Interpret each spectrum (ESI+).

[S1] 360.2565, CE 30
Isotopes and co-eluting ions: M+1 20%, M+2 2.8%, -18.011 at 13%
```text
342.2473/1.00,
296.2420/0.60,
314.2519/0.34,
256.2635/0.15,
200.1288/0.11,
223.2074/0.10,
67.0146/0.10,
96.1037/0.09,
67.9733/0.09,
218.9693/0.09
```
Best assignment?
C19H38NO3S+; most likely C19H37NO3S as [M+H]+. No structure assigned. Confidence 0.91. tR 1.2 min.
Assigned peaks: m/z 342.2473 C19H36NO2S+; m/z 314.2519 C18H36NOS+; m/z 296.2420 C18H34NS+; m/z 223.2074 C15H27O+; m/z 200.1288 C10H18NO3+

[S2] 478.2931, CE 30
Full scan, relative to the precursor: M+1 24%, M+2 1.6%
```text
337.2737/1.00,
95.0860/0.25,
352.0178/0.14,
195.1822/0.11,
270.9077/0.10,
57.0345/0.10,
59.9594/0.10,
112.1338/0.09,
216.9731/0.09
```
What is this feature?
lysophosphatidylethanolamine; LPE 18:2; C23H44NO7P; [M+H]+. tR 1.2 min.
Assigned peaks: m/z 95.0860 C7H11+; m/z 57.0345 C3H5O+

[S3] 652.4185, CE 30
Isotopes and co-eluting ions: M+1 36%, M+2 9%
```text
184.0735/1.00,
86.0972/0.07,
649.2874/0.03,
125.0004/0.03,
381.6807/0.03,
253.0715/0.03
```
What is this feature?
Ion formula C32H63NO10P+; adduct and structure open. Confidence 0.99. tR 1.2 min.
Assigned peaks: m/z 184.0735 C5H15NO4P+; m/z 86.0972 C5H12N+

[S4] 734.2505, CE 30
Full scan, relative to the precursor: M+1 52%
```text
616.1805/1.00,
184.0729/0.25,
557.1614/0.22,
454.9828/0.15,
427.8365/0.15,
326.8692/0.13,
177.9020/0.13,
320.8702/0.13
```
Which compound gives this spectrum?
Unassigned. tR 1.2 min.

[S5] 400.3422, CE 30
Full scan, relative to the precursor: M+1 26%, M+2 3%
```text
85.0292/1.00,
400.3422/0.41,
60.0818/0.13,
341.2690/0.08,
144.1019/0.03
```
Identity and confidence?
Ion formula C23H46NO4+; adduct and structure open. Class: Fatty Acyls. Confidence 1.00. tR 1.3 min.
Assigned peaks: m/z 400.3422 precursor; m/z 85.0292 C4H5O2+; m/z 60.0818 C3H10N+

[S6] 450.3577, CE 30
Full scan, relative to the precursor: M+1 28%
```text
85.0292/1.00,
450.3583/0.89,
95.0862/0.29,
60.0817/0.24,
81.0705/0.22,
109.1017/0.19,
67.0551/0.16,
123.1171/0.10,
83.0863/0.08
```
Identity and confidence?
Ion formula C27H48NO4+; adduct and structure open. Confidence 1.00. tR 1.3 min.
Assigned peaks: m/z 450.3583 precursor; m/z 123.1171 C9H15+; m/z 109.1017 C8H13+; m/z 95.0862 C7H11+; m/z 85.0292 C4H5O2+; m/z 83.0863 C6H11+; m/z 81.0705 C6H9+; m/z 67.0551 C5H7+; m/z 60.0817 C3H10N+

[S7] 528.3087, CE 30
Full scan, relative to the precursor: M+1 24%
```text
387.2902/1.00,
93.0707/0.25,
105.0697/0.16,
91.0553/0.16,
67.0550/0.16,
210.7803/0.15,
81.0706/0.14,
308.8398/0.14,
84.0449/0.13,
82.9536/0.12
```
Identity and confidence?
lysophosphatidylethanolamine; LPE 22:5; C27H46NO7P; [M+H]+. Double-bond position and branching are not determined. tR 1.3 min.
Assigned peaks: m/z 387.2902 C25H39O3+; m/z 105.0697 C8H9+; m/z 93.0707 C7H9+; m/z 91.0553 C7H7+; m/z 84.0449 C4H6NO+; m/z 81.0706 C6H9+; m/z 67.0550 C5H7+

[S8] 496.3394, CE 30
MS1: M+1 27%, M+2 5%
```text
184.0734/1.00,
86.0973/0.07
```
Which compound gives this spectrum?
Ion formula C24H51NO7P+; adduct and structure open. Confidence 1.00. tR 1.3 min.
Assigned peaks: m/z 184.0734 C5H15NO4P+; m/z 86.0973 C5H12N+

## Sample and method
Sample origin: Homo sapiens
MS platform: Thermo Q Exactive Orbitrap
Study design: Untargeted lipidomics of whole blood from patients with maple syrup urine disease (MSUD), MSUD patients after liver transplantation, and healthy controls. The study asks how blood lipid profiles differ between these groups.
Extract: methanol
Material: whole blood
Method: reversed-phase C18, positive mode
Clinical group: healthy control
This injection: sample source: Whole blood
Data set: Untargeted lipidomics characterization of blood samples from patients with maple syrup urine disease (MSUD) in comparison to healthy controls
